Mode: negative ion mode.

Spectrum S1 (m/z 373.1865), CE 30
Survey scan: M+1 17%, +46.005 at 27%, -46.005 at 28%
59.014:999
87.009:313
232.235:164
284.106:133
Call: Composition C18H29O8-; not identified further. (p = 0.97). Retention time: 9.6 min.
Peak assignments: 59.014 C2H3O2-; 87.009 C3H3O3-

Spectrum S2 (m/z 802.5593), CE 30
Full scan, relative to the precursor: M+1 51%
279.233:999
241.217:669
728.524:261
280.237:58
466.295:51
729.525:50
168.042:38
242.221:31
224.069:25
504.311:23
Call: PC 15:0_18:2, C41H78NO8P, [M+CH3COO]-; phosphatidylcholine by its class-specific fragments. Retention time: 9.6 min.
Peak assignments: 241.217 C15H29O2-; 279.233 C18H31O2-; 466.295 C22H45NO7P-; 728.524 C40H75NO8P-

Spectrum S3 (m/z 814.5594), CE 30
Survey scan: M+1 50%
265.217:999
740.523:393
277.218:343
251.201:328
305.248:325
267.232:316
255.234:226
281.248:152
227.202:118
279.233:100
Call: Fragments are those of a phosphatidylcholine. Mass fits PC 34:3, C42H78NO8P, as [M+CH3COO]-. Only the total of carbons and double bonds is known. Retention time: 9.6 min.
Peak assignments: 227.202 C14H27O2-; 251.201 C16H27O2-; 255.234 C16H31O2-; 265.217 C17H29O2-; 267.232 C17H31O2-; 277.218 C18H29O2-; 279.233 C18H31O2-; 281.248 C18H33O2-; 305.248 C20H33O2-; 740.523 C41H75NO8P-

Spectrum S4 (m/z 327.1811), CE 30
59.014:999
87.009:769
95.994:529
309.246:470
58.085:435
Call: Composition C17H27O6-; not identified further. (p = 0.90). Retention time: 9.6 min.
Peak assignments: 59.014 C2H3O2-; 87.009 C3H3O3-

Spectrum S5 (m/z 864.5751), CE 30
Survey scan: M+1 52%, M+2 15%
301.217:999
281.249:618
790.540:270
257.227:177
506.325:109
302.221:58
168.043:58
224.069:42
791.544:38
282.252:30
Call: Lipid: PC 18:1_20:5 (C46H80NO8P, [M+CH3COO]-). Chain lengths come from the fragments; sn-positions and double-bond positions are open. Retention time: 9.6 min.
Peak assignments: 168.043 C4H11NO4P-; 224.069 C7H15NO5P-; 257.227 C19H29-; 281.249 C18H33O2-; 301.217 C20H29O2-; 506.325 C25H49NO7P-; 790.540 C45H77NO8P-

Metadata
Organism: Caenorhabditis elegans
Instrument: Thermo Orbitrap ID-X Tribrid
Method: negative mode lipidomics, C18
Material: whole worms (day 1 adults)
Genotype: wild type
Medium: NGM plates with OP50, 51 mM NaCl
Time: day 1 adult
Run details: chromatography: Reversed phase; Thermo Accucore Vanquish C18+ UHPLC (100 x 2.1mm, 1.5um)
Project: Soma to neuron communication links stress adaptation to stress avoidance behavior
